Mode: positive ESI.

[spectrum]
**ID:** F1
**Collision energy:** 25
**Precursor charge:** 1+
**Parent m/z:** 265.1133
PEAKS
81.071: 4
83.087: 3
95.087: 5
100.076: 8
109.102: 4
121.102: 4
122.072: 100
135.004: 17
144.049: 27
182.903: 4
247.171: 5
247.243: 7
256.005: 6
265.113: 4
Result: The ion is C12H17N4OS+. Class: Diazines. (p = 1.00). Eluted at 3.6 min.

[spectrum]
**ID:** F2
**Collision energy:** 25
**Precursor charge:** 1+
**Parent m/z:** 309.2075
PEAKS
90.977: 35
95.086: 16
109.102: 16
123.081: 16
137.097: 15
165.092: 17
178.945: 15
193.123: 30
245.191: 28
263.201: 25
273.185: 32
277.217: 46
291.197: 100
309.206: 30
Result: The ion is C18H29O4+. (p = 0.98). Eluted at 3.6 min.

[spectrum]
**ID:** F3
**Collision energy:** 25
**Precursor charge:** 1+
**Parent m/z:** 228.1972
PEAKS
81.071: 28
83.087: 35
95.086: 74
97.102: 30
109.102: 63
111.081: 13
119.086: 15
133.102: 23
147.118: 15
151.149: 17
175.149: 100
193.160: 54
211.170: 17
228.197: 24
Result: Assigned ions: 175.149 C13H19+, 95.086 C7H11+. The ion is C13H26NO2+. Class: Fatty Acyls. (p = 1.00). Eluted at 3.6 min.

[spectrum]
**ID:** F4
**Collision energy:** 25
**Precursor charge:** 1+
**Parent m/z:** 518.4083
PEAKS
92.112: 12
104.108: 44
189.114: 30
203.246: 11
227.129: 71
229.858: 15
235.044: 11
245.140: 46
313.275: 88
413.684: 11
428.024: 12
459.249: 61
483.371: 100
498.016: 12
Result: The ion is C28H56NO7+. (p = 0.99). Eluted at 3.6 min.

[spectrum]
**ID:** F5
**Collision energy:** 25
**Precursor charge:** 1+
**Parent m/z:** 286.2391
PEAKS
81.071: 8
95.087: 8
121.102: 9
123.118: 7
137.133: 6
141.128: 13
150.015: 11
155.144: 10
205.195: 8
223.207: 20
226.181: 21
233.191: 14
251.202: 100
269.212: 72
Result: Assigned ions: 269.212 C16H29O3+, 251.202 C16H27O2+. The ion is C16H32NO3+. (p = 1.00). Eluted at 3.6 min.

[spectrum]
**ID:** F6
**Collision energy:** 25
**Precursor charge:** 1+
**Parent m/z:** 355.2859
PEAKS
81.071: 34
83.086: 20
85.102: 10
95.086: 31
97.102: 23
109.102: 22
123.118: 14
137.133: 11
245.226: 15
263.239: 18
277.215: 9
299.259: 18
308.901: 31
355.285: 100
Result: The ion is C21H39O4+. (p = 0.99). Eluted at 3.6 min.

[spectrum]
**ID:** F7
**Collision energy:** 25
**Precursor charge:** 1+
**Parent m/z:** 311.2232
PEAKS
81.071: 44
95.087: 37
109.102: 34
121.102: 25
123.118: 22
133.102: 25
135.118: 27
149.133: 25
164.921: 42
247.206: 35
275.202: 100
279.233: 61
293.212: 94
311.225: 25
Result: The ion is C18H31O4+. (p = 1.00). Eluted at 3.6 min.

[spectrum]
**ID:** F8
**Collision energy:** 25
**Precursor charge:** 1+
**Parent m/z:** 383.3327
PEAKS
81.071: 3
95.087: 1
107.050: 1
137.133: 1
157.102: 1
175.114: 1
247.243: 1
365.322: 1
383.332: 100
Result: The ion is C27H43O+. (p = 1.00). Eluted at 3.7 min.

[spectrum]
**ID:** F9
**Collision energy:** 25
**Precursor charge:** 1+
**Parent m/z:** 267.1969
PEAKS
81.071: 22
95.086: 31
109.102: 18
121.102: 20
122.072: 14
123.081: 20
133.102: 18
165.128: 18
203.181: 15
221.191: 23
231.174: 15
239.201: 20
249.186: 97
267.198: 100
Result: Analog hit: FA 18:2;O | [M+H]+ | delta -30.0470 | -C2H6. Ion C16H27O3+, neutral C16H26O3. Treat the relationship as a lead only. Eluted at 3.7 min.

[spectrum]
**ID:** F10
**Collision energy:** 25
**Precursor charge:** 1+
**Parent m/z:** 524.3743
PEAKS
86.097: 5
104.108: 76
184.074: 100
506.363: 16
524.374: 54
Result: Level 3: LPC 18:0 | C26H54NO7P | [M+H]+. The spectrum gives chain length, not branching or attachment site. Eluted at 3.7 min.

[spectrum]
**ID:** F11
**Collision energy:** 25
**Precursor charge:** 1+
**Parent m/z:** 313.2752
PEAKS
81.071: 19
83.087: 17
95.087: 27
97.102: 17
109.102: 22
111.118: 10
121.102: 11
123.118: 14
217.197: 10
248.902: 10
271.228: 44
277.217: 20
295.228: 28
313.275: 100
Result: The ion is C19H37O3+. Possibly formed in the source. (p = 0.99). Eluted at 3.7 min.

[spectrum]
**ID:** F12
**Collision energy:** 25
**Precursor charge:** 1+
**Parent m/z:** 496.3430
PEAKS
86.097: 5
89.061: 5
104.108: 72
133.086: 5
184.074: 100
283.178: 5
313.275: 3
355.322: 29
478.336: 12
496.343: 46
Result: The ion is C24H51NO7P+. Class: Glycerophospholipids. (p = 1.00). Eluted at 3.7 min.

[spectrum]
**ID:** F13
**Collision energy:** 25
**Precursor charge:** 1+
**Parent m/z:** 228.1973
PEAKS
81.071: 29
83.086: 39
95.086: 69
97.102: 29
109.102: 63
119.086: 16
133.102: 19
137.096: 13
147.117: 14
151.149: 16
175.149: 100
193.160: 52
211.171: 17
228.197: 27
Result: Fragment formulas: 193.160 C13H21O+, 175.149 C13H19+, 109.102 C8H13+, 95.086 C7H11+. The ion is C13H26NO2+. (p = 1.00). Eluted at 3.7 min.

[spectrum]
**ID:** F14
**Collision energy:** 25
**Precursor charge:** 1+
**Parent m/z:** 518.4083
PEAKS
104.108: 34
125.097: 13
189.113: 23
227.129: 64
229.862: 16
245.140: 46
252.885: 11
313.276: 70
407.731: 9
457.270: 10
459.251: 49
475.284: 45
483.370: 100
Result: Fragment formulas: 483.370 C28H51O6+, 313.276 C19H37O3+. The ion is C28H56NO7+. Class: Glycerolipids. (p = 0.99). Eluted at 3.7 min.

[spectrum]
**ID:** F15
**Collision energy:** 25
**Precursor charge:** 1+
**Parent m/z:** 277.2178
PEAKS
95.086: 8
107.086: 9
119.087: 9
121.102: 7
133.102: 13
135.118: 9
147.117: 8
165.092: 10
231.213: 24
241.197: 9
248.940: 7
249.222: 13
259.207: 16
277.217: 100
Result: Fragment formulas: 259.207 C18H27O+, 231.213 C17H27+. The ion is C18H29O2+. (p = 1.00). Eluted at 3.7 min.

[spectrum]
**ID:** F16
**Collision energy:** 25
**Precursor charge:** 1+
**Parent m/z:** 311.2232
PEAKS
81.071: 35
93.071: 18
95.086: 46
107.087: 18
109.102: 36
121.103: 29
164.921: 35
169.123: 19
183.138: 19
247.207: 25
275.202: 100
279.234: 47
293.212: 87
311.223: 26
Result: Fragments: 275.202 C18H27O2+, 109.102 C8H13+, 95.086 C7H11+. The ion is C18H31O4+. (p = 1.00). Eluted at 3.8 min.

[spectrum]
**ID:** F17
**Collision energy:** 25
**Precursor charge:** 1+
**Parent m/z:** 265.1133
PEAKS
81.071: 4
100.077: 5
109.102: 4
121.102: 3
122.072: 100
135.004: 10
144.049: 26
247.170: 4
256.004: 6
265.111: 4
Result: The ion is C12H17N4OS+. Class: Diazines. (p = 1.00). Eluted at 3.8 min.

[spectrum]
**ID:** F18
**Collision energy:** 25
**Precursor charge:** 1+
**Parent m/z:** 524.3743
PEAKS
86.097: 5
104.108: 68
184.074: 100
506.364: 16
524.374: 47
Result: Fragment formulas: 506.364 C26H53NO6P+, 184.074 C5H15NO4P+, 104.108 C5H14NO+. Level 3: LPC 18:0 | C26H54NO7P | [M+H]+. Eluted at 3.8 min.

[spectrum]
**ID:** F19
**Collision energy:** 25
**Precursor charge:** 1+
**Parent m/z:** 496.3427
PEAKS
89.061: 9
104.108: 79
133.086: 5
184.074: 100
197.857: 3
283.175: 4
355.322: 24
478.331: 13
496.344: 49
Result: The ion is C24H51NO7P+. Class: Glycerophospholipids. (p = 1.00). Eluted at 3.8 min.

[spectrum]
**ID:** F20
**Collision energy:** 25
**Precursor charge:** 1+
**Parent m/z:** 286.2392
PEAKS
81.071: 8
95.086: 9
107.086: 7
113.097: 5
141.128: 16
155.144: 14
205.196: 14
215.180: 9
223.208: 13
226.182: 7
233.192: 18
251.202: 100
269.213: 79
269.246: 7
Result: Main product ions: 269.213 C16H29O3+, 251.202 C16H27O2+, 233.192 C16H25O+. Likely formula C16H28O3 ([M+NH4]+, ion C16H32NO3+). (p = 0.85). Eluted at 3.8 min.

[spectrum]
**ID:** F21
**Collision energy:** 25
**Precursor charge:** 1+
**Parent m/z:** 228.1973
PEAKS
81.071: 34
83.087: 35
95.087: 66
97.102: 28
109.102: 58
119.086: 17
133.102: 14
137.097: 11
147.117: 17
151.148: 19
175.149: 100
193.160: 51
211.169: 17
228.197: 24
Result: Fragments: 175.149 C13H19+, 95.087 C7H11+. The ion is C13H26NO2+. Class: Fatty Acyls. (p = 1.00). Eluted at 3.8 min.

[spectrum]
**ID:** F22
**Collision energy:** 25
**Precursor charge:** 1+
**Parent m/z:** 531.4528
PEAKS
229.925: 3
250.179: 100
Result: No confident match or formula. Eluted at 3.9 min.

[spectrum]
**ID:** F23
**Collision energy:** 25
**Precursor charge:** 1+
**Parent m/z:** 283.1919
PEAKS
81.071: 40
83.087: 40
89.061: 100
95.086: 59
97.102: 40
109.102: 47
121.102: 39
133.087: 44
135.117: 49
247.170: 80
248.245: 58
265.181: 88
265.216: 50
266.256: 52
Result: The ion is C16H27O4+. (p = 0.97). Eluted at 3.9 min.

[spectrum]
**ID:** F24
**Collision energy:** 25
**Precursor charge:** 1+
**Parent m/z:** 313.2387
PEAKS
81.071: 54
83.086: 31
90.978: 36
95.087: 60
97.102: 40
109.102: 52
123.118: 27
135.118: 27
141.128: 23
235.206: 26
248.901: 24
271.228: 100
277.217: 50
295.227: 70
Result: Fragment formulas: 271.228 C16H31O3+, 95.087 C7H11+. The ion is C18H33O4+. (p = 0.97). Eluted at 3.9 min.

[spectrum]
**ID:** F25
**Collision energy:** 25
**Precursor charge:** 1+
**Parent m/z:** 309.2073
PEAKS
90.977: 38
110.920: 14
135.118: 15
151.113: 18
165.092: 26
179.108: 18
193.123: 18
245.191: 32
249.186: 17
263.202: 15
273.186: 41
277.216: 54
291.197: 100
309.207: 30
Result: The ion is C18H29O4+. (p = 0.98). Eluted at 3.9 min.

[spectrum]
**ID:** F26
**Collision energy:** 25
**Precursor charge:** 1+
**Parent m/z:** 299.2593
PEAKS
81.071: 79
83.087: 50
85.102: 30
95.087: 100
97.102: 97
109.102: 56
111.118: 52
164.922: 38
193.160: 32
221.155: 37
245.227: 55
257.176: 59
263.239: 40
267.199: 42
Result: The ion is C18H35O3+. (p = 1.00). Eluted at 3.9 min.
Ranked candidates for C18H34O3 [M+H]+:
FA 18:1+1O, CCCCCCCCC1OC1CCCCCCCC(=O)O: 0.12
not listed: 0.88

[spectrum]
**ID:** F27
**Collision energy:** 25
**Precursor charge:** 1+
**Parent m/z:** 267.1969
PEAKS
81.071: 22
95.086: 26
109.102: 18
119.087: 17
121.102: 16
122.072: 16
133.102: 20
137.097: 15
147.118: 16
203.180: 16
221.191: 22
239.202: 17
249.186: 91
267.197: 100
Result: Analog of FA 18:2;O; mass difference -30.0470, -C2H6. Formula C16H26O3, [M+H]+. Treat the relationship as a lead only. Possibly an in-source product of F26. Eluted at 3.9 min.

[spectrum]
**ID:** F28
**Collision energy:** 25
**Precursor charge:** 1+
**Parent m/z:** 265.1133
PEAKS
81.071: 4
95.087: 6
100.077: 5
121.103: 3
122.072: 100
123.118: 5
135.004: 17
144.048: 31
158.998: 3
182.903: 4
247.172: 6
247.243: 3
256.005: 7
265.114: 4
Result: The ion is C12H17N4OS+. Class: Diazines. (p = 1.00). Eluted at 3.9 min.

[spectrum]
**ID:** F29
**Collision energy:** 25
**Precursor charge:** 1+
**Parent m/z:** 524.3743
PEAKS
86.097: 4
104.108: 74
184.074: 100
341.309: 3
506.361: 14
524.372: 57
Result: Fragment formulas: 184.074 C5H15NO4P+, 104.108 C5H14NO+. Fragments are those of a lysophosphatidylcholine. Mass fits LPC 18:0, C26H54NO7P, as [M+H]+. Eluted at 3.9 min.

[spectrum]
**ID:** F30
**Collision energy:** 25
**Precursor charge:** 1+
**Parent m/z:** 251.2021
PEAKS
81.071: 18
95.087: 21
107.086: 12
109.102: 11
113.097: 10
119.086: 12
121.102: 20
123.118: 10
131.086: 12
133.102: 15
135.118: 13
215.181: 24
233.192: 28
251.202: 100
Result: The ion is C16H27O2+. (p = 1.00). Eluted at 3.9 min.

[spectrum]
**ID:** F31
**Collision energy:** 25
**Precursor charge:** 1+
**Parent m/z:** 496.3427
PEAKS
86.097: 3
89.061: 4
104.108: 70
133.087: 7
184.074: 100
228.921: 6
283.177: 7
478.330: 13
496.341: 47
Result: Main product ions: 184.074 C5H15NO4P+, 104.108 C5H14NO+. Lipid: LPC 16:0 (C24H50NO7P, [M+H]+). Eluted at 3.9 min.

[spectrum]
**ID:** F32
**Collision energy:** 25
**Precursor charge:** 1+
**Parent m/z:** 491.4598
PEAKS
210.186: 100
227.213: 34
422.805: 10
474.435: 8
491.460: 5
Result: Likely formula C31H58N2O2 ([M+H]+, ion C31H59N2O2+). (p = 0.74). Eluted at 4.0 min.

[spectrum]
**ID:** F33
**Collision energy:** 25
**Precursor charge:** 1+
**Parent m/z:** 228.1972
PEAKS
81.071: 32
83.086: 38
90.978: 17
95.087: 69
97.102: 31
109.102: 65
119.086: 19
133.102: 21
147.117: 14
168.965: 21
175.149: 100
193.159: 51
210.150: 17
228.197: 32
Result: Fragments: 193.159 C13H21O+, 175.149 C13H19+, 109.102 C8H13+, 95.087 C7H11+, 83.086 C6H11+, 81.071 C6H9+. The ion is C13H26NO2+. Class: Fatty Acyls. (p = 1.00). Eluted at 4.0 min.

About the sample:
Source: Mus musculus
MS platform: Thermo Q Exactive Plus Orbitrap
Method: positive mode, reversed phase C18
Treatment: high-fat diet
Time: 16 weeks
Genotype: LBP overexpression knock-in (LBP KI/KI)
Material: liver
Sample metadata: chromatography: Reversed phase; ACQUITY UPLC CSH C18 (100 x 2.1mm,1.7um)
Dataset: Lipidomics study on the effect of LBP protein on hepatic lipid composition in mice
